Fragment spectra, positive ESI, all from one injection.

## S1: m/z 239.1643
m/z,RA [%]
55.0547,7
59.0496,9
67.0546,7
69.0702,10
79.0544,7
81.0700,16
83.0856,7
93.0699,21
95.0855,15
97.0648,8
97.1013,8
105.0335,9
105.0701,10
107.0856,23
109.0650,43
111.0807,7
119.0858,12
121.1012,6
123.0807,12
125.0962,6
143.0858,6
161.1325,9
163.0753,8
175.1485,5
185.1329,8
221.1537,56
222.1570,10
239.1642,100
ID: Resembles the [M+H-2H2O]+ spectrum of FA 18:2;O3 (m/z 293.2111); the precursor differs by -C4H6. That gives C14H23O3+. The scaffold is a hypothesis. Eluted at 232 s.
Fragment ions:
  55.0547 C4H7+ (loss of C10H16O3)
  67.0546 C5H7+ (loss of C9H16O3)
  69.0702 C5H9+ (loss of C9H14O3)
  79.0544 C6H7+ (loss of C8H16O3)
  81.0700 C6H9+ (loss of C8H14O3)
  83.0856 C6H11+ (loss of C8H12O3)
  93.0699 C7H9+ (loss of C7H14O3)
  95.0855 C7H11+ (loss of C7H12O3)
  97.0648 C6H9O+ (loss of C8H14O2)
  97.1013 C7H13+ (loss of C7H10O3)
  105.0701 C8H9+ (loss of C6H14O3)
  107.0856 C8H11+ (loss of C6H12O3)
  109.0650 C7H9O+ (loss of C7H14O2)
  119.0858 C9H11+ (loss of C5H12O3)
  121.1012 C9H13+ (loss of C5H10O3)
  123.0807 C8H11O+ (loss of C6H12O2)
  125.0962 C8H13O+ (loss of C6H10O2)
  161.1325 C12H17+ (loss of C2H6O3)
  175.1485 C13H19+ (loss of CH2O2 + H2O)
  185.1329 C14H17+ (loss of 3 H2O)
  221.1537 C14H21O2+ (loss of H2O)
  239.1642 precursor

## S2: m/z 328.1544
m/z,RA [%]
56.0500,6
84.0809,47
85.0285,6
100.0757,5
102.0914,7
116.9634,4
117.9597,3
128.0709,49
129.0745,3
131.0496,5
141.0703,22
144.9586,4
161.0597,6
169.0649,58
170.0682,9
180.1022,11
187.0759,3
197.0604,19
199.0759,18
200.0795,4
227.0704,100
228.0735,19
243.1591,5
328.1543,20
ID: Ion C19H22NO4+, likely [M+H]+ of C19H21NO4; structure open. Likely class: Benzodioxoles. Eluted at 243 s.
Fragment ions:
  56.0500 C3H6N+
  84.0809 C5H10N+
  85.0285 C4H5O2+
  100.0757 C5H10NO+
  102.0914 C5H12NO+
  128.0709 C6H10NO2+
  131.0496 C9H7O+ (loss of C10H15NO3)
  141.0703 C11H9+ (loss of C8H13NO4)
  161.0597 C10H9O2+ (loss of C9H13NO2)
  169.0649 C12H9O+ (loss of C7H13NO3)
  180.1022 C10H14NO2+ (loss of C9H8O2)
  197.0604 C13H9O2+ (loss of C6H13NO2)
  199.0759 C13H11O2+ (loss of C6H11NO2)
  227.0704 C14H11O3+ (loss of C5H11NO)
  328.1543 precursor

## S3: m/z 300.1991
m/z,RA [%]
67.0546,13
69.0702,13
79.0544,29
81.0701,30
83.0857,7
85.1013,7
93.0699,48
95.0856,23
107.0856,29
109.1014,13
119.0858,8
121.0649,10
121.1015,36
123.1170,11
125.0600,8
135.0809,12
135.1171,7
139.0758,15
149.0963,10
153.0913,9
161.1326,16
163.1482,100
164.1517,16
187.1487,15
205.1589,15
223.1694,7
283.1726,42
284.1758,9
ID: Ion formula C16H30NO2S+; adduct and structure open. Eluted at 250 s.
Fragment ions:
  67.0546 C5H7+
  69.0702 C5H9+
  79.0544 C6H7+
  81.0701 C6H9+
  83.0857 C6H11+
  85.1013 C6H13+
  93.0699 C7H9+
  95.0856 C7H11+
  107.0856 C8H11+ (loss of C8H19NO2S)
  109.1014 C8H13+ (loss of C8H17NO2S)
  119.0858 C9H11+ (loss of C7H19NO2S)
  121.0649 C8H9O+ (loss of C8H21NOS)
  121.1015 C9H13+ (loss of C7H17NO2S)
  123.1170 C9H15+ (loss of C7H15NO2S)
  125.0600 C7H9O2+ (loss of C9H21NS)
  135.0809 C9H11O+ (loss of C7H19NOS)
  135.1171 C10H15+ (loss of C6H15NO2S)
  139.0758 C8H11O2+ (loss of C8H19NS)
  149.0963 C10H13O+ (loss of C6H17NOS)
  153.0913 C9H13O2+ (loss of C7H17NS)
  161.1326 C12H17+ (loss of C4H13NO2S)
  163.1482 C12H19+ (loss of C4H11NO2S)
  187.1487 C14H19+ (loss of C2H11NO2S)
  205.1589 C14H21O+ (loss of C2H9NOS)
  223.1694 C14H23O2+ (loss of C2H7NS)
  283.1726 C16H27O2S+ (loss of NH3)

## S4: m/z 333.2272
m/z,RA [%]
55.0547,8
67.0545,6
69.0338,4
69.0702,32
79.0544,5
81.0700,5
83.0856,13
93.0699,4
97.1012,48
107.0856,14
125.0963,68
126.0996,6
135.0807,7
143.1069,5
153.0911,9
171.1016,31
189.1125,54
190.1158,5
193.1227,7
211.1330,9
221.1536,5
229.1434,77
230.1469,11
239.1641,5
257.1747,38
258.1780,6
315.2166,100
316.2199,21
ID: Ion C17H33O6+, likely [M+H]+ of C17H32O6; structure open. Likely class: Fatty Acyls. Eluted at 245 s.
Fragment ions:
  55.0547 C4H7+
  67.0545 C5H7+
  69.0702 C5H9+
  79.0544 C6H7+
  81.0700 C6H9+
  83.0856 C6H11+
  93.0699 C7H9+
  97.1012 C7H13+
  107.0856 C8H11+
  125.0963 C8H13O+
  135.0807 C9H11O+ (loss of C8H22O5)
  143.1069 C8H15O2+ (loss of C9H18O4)
  153.0911 C9H13O2+ (loss of C8H20O4)
  171.1016 C9H15O3+ (loss of C8H18O3)
  189.1125 C9H17O4+ (loss of C8H16O2)
  221.1536 C14H21O2+ (loss of C3H12O4)
  229.1434 C12H21O4+ (loss of C5H12O2)
  239.1641 C14H23O3+ (loss of C3H10O3)
  257.1747 C14H25O4+ (loss of C3H8O2)
  315.2166 C17H31O5+ (loss of H2O)

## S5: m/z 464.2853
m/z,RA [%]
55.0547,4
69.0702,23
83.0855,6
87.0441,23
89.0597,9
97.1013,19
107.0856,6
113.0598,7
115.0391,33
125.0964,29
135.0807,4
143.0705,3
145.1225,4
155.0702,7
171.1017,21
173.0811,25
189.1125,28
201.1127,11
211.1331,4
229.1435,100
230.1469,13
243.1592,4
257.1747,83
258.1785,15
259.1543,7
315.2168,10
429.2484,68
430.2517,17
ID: Ion C22H42NO9+, likely [M+NH4]+ of C22H38O9; structure open. Eluted at 265 s.
Fragment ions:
  55.0547 C4H7+
  69.0702 C5H9+
  83.0855 C6H11+
  87.0441 C4H7O2+
  89.0597 C4H9O2+
  97.1013 C7H13+
  107.0856 C8H11+
  113.0598 C6H9O2+
  115.0391 C5H7O3+
  125.0964 C8H13O+
  145.1225 C8H17O2+
  155.0702 C8H11O3+
  171.1017 C9H15O3+
  173.0811 C8H13O4+
  189.1125 C9H17O4+
  201.1127 C10H17O4+
  229.1435 C12H21O4+
  257.1747 C14H25O4+
  259.1543 C13H23O5+
  315.2168 C17H31O5+ (loss of C5H11NO4)
  429.2484 C22H37O8+ (loss of H2O + NH3)

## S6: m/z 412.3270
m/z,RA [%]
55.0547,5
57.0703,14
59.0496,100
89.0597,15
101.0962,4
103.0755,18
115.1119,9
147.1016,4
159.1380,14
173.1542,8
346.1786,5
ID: Ion C20H46NO7+, likely [M+NH4]+ of C20H42O7; structure open. Likely class: Organooxygen compounds. Eluted at 262 s.
Fragment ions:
  55.0547 C4H7+
  57.0703 C4H9+
  59.0496 C3H7O+
  89.0597 C4H9O2+
  101.0962 C6H13O+
  103.0755 C5H11O2+
  115.1119 C7H15O+
  159.1380 C9H19O2+
  173.1542 C10H21O2+

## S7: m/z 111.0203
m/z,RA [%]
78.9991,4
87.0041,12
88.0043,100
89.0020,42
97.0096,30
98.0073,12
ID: No confident match or formula. Eluted at 261 s.

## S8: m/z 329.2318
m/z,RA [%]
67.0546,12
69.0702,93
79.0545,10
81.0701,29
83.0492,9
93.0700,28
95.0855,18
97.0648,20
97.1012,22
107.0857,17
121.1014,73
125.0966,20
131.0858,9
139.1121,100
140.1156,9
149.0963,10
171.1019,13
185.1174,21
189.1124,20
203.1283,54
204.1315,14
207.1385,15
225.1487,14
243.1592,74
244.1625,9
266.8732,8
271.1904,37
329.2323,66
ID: Ion formula probably C18H33O5+. Eluted at 262 s.
Fragment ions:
  67.0546 C5H7+
  69.0702 C5H9+
  79.0545 C6H7+
  81.0701 C6H9+
  83.0492 C5H7O+
  93.0700 C7H9+
  95.0855 C7H11+
  97.0648 C6H9O+
  97.1012 C7H13+
  107.0857 C8H11+
  121.1014 C9H13+
  125.0966 C8H13O+
  131.0858 C10H11+ (loss of C8H22O5)
  139.1121 C9H15O+ (loss of C9H18O4)
  149.0963 C10H13O+ (loss of C8H20O4)
  171.1019 C9H15O3+ (loss of C9H18O2)
  185.1174 C10H17O3+ (loss of C8H16O2)
  189.1124 C9H17O4+ (loss of C9H16O)
  203.1283 C10H19O4+ (loss of C8H14O)
  225.1487 C13H21O3+ (loss of C5H12O2)
  243.1592 C13H23O4+ (loss of C5H10O)
  271.1904 C15H27O4+ (loss of C3H6O)
  329.2323 precursor

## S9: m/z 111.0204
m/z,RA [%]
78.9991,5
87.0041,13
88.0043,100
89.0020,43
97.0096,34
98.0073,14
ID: Unassigned. Eluted at 239 s.

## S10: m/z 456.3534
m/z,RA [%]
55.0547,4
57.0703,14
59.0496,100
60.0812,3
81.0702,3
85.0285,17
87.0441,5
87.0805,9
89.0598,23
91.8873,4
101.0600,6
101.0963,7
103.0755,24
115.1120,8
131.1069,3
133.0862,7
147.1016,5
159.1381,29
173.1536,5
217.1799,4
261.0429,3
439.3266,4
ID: Ion C22H50NO8+, likely [M+NH4]+ of C22H46O8; structure open. Likely class: Organooxygen compounds. Eluted at 262 s.
Fragment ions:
  57.0703 C4H9+
  59.0496 C3H7O+
  85.0285 C4H5O2+
  87.0441 C4H7O2+
  87.0805 C5H11O+
  89.0598 C4H9O2+
  101.0600 C5H9O2+
  101.0963 C6H13O+
  103.0755 C5H11O2+
  115.1120 C7H15O+
  133.0862 C6H13O3+
  147.1016 C7H15O3+
  159.1381 C9H19O2+
  173.1536 C10H21O2+

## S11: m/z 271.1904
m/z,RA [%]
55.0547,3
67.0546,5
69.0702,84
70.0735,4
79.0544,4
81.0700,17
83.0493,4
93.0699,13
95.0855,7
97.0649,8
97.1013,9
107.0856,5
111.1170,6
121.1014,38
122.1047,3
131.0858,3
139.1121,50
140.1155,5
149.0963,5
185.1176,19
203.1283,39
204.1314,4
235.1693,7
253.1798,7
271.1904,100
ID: Ion formula C15H27O4+; adduct and structure open. Eluted at 249 s.
Fragment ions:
  67.0546 C5H7+
  69.0702 C5H9+
  79.0544 C6H7+ (loss of C9H20O4)
  81.0700 C6H9+ (loss of C9H18O4)
  83.0493 C5H7O+ (loss of C10H20O3)
  93.0699 C7H9+ (loss of C8H18O4)
  95.0855 C7H11+ (loss of C8H16O4)
  97.0649 C6H9O+ (loss of C9H18O3)
  97.1013 C7H13+ (loss of C8H14O4)
  107.0856 C8H11+ (loss of C7H16O4)
  111.1170 C8H15+ (loss of C7H12O4)
  121.1014 C9H13+ (loss of C6H14O4)
  139.1121 C9H15O+ (loss of C6H12O3)
  149.0963 C10H13O+ (loss of C5H14O3)
  185.1176 C10H17O3+ (loss of C5H10O)
  203.1283 C10H19O4+ (loss of C5H8)
  235.1693 C15H23O2+ (loss of 2 H2O)
  253.1798 C15H25O3+ (loss of H2O)
  271.1904 precursor

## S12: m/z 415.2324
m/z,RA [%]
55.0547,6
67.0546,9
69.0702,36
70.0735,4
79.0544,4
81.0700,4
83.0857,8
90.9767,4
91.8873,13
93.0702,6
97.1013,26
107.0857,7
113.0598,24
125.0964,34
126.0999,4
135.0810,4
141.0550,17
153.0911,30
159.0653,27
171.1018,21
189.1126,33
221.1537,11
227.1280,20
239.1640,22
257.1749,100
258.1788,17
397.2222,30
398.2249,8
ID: Ion formula C21H35O8+; adduct and structure open. Eluted at 241 s.
Fragment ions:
  55.0547 C4H7+
  67.0546 C5H7+
  69.0702 C5H9+
  83.0857 C6H11+
  93.0702 C7H9+
  97.1013 C7H13+
  107.0857 C8H11+
  113.0598 C6H9O2+
  125.0964 C8H13O+
  141.0550 C7H9O3+
  153.0911 C9H13O2+
  159.0653 C7H11O4+
  171.1018 C9H15O3+
  189.1126 C9H17O4+
  221.1537 C14H21O2+ (loss of C7H14O6)
  227.1280 C12H19O4+ (loss of C9H16O4)
  239.1640 C14H23O3+ (loss of C7H12O5)
  257.1749 C14H25O4+ (loss of C7H10O4)
  397.2222 C21H33O7+ (loss of H2O)

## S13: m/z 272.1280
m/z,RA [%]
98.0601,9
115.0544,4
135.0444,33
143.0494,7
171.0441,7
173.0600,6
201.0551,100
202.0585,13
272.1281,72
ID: [M+H]+, C16H17NO3, O=C(C=CC=Cc1ccc2c(c1)OCO2)N1CCCC1, Piperyline [level 2]. Belongs to Benzodioxoles. Eluted at 256 s.
Fragment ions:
  98.0601 C5H8NO+ (loss of C11H10O2)
  115.0544 C9H7+ (loss of C7H11NO3)
  135.0444 C8H7O2+ (loss of C8H11NO)
  143.0494 C10H7O+ (loss of C6H11NO2)
  171.0441 C11H7O2+ (loss of C5H11NO)
  173.0600 C11H9O2+ (loss of C5H9NO)
  201.0551 C12H9O3+ (loss of C4H9N)
  272.1281 precursor

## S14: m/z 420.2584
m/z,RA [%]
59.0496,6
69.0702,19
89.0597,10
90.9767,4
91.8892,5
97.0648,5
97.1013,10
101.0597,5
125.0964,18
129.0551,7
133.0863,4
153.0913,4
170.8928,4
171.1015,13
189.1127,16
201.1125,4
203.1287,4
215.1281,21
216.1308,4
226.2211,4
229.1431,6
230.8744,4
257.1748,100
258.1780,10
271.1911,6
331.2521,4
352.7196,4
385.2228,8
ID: Ion C20H38NO8+, likely [M+NH4]+ of C20H34O8; structure open. Eluted at 264 s.
Ranked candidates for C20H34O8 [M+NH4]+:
  CC(C)(COC(=O)CCCCCCCC(=O)O)COC(=O)CCCCC(=O)O (in silico), p=21%
  something else, p=79%
Fragment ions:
  59.0496 C3H7O+
  69.0702 C5H9+
  89.0597 C4H9O2+
  97.0648 C6H9O+
  97.1013 C7H13+
  101.0597 C5H9O2+
  125.0964 C8H13O+
  129.0551 C6H9O3+
  133.0863 C6H13O3+
  153.0913 C9H13O2+
  171.1015 C9H15O3+
  189.1127 C9H17O4+
  203.1287 C10H19O4+
  215.1281 C11H19O4+
  229.1431 C12H21O4+ (loss of C8H17NO4)
  257.1748 C14H25O4+ (loss of C6H13NO4)
  271.1911 C15H27O4+ (loss of C5H11NO4)
  385.2228 C20H33O7+ (loss of H2O + NH3)

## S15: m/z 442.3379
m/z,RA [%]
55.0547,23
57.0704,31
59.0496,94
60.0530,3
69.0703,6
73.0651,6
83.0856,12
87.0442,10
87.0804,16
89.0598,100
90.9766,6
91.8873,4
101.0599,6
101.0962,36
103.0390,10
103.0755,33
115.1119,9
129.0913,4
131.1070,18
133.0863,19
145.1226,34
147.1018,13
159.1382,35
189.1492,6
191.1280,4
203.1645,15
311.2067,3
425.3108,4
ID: Ion C21H48NO8+, likely [M+NH4]+ of C21H44O8; structure open. Likely class: Organooxygen compounds. Eluted at 243 s.
Ranked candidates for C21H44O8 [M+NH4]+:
  CCCCOCCOCCOCCOCCOCCOCCOCCOCCC (in silico), p=7%
  CCCCOCCOCCOCCOCCOCCOCCOCCOC(C)C, p=5%
  something else, p=88%
Fragment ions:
  55.0547 C4H7+
  57.0704 C4H9+
  59.0496 C3H7O+
  69.0703 C5H9+
  73.0651 C4H9O+
  83.0856 C6H11+
  87.0442 C4H7O2+
  87.0804 C5H11O+
  89.0598 C4H9O2+
  101.0599 C5H9O2+
  101.0962 C6H13O+
  103.0390 C4H7O3+
  103.0755 C5H11O2+
  115.1119 C7H15O+
  129.0913 C7H13O2+
  131.1070 C7H15O2+
  133.0863 C6H13O3+
  145.1226 C8H17O2+
  147.1018 C7H15O3+
  159.1382 C9H19O2+
  189.1492 C10H21O3+
  191.1280 C9H19O4+
  203.1645 C11H23O3+
  425.3108 C21H45O8+ (loss of NH3)

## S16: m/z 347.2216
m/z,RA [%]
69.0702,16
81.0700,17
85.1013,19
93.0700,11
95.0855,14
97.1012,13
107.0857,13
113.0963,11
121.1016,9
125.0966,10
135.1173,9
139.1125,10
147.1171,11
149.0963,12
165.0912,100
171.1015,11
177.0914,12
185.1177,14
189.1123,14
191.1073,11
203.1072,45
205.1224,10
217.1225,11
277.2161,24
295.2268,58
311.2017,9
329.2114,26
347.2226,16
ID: Ion formula C21H31O4+; adduct and structure open. Eluted at 246 s.
Fragment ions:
  69.0702 C5H9+
  81.0700 C6H9+
  85.1013 C6H13+
  93.0700 C7H9+
  95.0855 C7H11+
  97.1012 C7H13+
  107.0857 C8H11+
  113.0963 C7H13O+
  121.1016 C9H13+
  125.0966 C8H13O+
  135.1173 C10H15+
  139.1125 C9H15O+
  147.1171 C11H15+
  149.0963 C10H13O+ (loss of C11H18O3)
  165.0912 C10H13O2+ (loss of C11H18O2)
  171.1015 C9H15O3+ (loss of C12H16O)
  177.0914 C11H13O2+ (loss of C10H18O2)
  185.1177 C10H17O3+ (loss of C11H14O)
  189.1123 C9H17O4+ (loss of C12H14)
  191.1073 C12H15O2+ (loss of C9H16O2)
  203.1072 C13H15O2+ (loss of C8H16O2)
  205.1224 C13H17O2+ (loss of C8H14O2)
  217.1225 C14H17O2+ (loss of C7H14O2)
  277.2161 C18H29O2+ (loss of C3H2O2)
  311.2017 C21H27O2+ (loss of 2 H2O)
  329.2114 C21H29O3+ (loss of H2O)
  347.2226 precursor

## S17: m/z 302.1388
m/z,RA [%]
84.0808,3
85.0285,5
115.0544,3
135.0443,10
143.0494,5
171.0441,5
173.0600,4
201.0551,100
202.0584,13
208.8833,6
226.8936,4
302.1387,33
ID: Ion formula C17H20NO4+; adduct and structure open. Likely class: Benzodioxoles. Eluted at 217 s.
Fragment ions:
  85.0285 C4H5O2+
  135.0443 C8H7O2+ (loss of C9H13NO2)
  143.0494 C10H7O+ (loss of C7H13NO3)
  171.0441 C11H7O2+ (loss of C6H13NO2)
  201.0551 C12H9O3+ (loss of C5H11NO)
  302.1387 precursor

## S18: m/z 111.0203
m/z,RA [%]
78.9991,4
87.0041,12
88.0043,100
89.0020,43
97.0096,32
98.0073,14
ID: Unknown. Eluted at 228 s.

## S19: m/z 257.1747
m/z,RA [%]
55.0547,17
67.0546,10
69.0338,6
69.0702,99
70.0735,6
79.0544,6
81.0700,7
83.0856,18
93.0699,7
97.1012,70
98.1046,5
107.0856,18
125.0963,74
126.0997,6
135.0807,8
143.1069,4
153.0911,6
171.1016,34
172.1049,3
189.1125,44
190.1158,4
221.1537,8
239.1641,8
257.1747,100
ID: Level 3: related to the [M+H]+ ion of Azelaic acid, O=C(O)CCCCCCCC(=O)O, with +C5H8 (+68.0626 Da). That gives C14H24O4 ([M+H]+). The scaffold is a hypothesis. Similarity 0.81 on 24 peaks. Eluted at 232 s.
Fragment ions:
  55.0547 C4H7+
  67.0546 C5H7+ (loss of C9H18O4)
  69.0338 C4H5O+ (loss of C10H20O3)
  69.0702 C5H9+ (loss of C9H16O4)
  79.0544 C6H7+ (loss of C8H18O4)
  81.0700 C6H9+ (loss of C8H16O4)
  83.0856 C6H11+ (loss of C8H14O4)
  93.0699 C7H9+ (loss of C7H16O4)
  97.1012 C7H13+ (loss of C7H12O4)
  107.0856 C8H11+ (loss of C6H14O4)
  125.0963 C8H13O+ (loss of C6H12O3)
  135.0807 C9H11O+ (loss of C5H14O3)
  143.1069 C8H15O2+ (loss of C6H10O2)
  153.0911 C9H13O2+ (loss of C5H12O2)
  171.1016 C9H15O3+ (loss of C5H10O)
  189.1125 C9H17O4+ (loss of C5H8)
  221.1537 C14H21O2+ (loss of 2 H2O)
  239.1641 C14H23O3+ (loss of H2O)
  257.1747 precursor

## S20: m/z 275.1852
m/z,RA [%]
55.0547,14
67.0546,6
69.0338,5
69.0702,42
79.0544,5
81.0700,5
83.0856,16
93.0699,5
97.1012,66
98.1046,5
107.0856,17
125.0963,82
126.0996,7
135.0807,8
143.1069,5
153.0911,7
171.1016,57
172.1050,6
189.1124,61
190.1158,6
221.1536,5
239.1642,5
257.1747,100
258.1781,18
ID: Ion C14H27O5+, likely [M+H]+ of C14H26O5; structure open. Likely class: Hydroxy acids and derivatives. Eluted at 231 s.
Ranked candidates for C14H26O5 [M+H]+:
  neopentyl glycol azelate, CC(C)(CO)COC(=O)CCCCCCCC(=O)O, p=30%
  9-(5-hydroxypentoxy)-9-oxononanoic acid, O=C(O)CCCCCCCC(=O)OCCCCCO, p=9%
  something else, p=61%
Fragment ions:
  55.0547 C4H7+
  67.0546 C5H7+
  69.0338 C4H5O+
  69.0702 C5H9+
  79.0544 C6H7+ (loss of C8H20O5)
  81.0700 C6H9+ (loss of C8H18O5)
  83.0856 C6H11+ (loss of C8H16O5)
  93.0699 C7H9+ (loss of C7H18O5)
  97.1012 C7H13+ (loss of C7H14O5)
  107.0856 C8H11+ (loss of C6H16O5)
  125.0963 C8H13O+ (loss of C6H14O4)
  135.0807 C9H11O+ (loss of C5H16O4)
  143.1069 C8H15O2+ (loss of C6H12O3)
  171.1016 C9H15O3+ (loss of C5H12O2)
  189.1124 C9H17O4+ (loss of C5H10O)
  221.1536 C14H21O2+ (loss of 3 H2O)
  239.1642 C14H23O3+ (loss of 2 H2O)
  257.1747 C14H25O4+ (loss of H2O)

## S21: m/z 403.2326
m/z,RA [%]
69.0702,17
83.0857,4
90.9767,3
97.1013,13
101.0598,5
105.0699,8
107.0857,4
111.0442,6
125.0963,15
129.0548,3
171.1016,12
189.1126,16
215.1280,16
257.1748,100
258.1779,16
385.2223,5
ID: Ion C20H35O8+, likely [M+H]+ of C20H34O8; structure open. Eluted at 264 s.
Ranked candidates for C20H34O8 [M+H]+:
  CC(C)(COC(=O)CCCCCCCC(=O)O)COC(=O)CCCCC(=O)O (in silico), p=18%
  something else, p=82%
Fragment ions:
  69.0702 C5H9+
  97.1013 C7H13+
  101.0598 C5H9O2+
  105.0699 C8H9+
  107.0857 C8H11+
  111.0442 C6H7O2+
  125.0963 C8H13O+
  171.1016 C9H15O3+
  189.1126 C9H17O4+
  215.1280 C11H19O4+ (loss of C9H16O4)
  257.1748 C14H25O4+ (loss of C6H10O4)
  385.2223 C20H33O7+ (loss of H2O)

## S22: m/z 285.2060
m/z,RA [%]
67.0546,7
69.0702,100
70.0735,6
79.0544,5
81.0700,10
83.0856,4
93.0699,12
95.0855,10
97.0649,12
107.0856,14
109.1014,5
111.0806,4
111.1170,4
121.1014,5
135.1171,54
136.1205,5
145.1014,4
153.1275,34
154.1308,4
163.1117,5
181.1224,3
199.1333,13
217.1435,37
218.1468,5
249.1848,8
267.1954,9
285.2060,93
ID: Ion formula C16H29O4+; adduct and structure open. Eluted at 265 s.
Fragment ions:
  67.0546 C5H7+
  69.0702 C5H9+
  79.0544 C6H7+
  81.0700 C6H9+
  93.0699 C7H9+ (loss of C9H20O4)
  95.0855 C7H11+ (loss of C9H18O4)
  97.0649 C6H9O+ (loss of C10H20O3)
  107.0856 C8H11+ (loss of C8H18O4)
  109.1014 C8H13+ (loss of C8H16O4)
  111.0806 C7H11O+ (loss of C9H18O3)
  121.1014 C9H13+ (loss of C7H16O4)
  135.1171 C10H15+ (loss of C6H14O4)
  145.1014 C11H13+ (loss of C5H16O4)
  153.1275 C10H17O+ (loss of C6H12O3)
  199.1333 C11H19O3+ (loss of C5H10O)
  217.1435 C11H21O4+ (loss of C5H8)
  249.1848 C16H25O2+ (loss of 2 H2O)
  267.1954 C16H27O3+ (loss of H2O)
  285.2060 precursor

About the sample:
Species: Homo sapiens
MS platform: Q Exactive
Study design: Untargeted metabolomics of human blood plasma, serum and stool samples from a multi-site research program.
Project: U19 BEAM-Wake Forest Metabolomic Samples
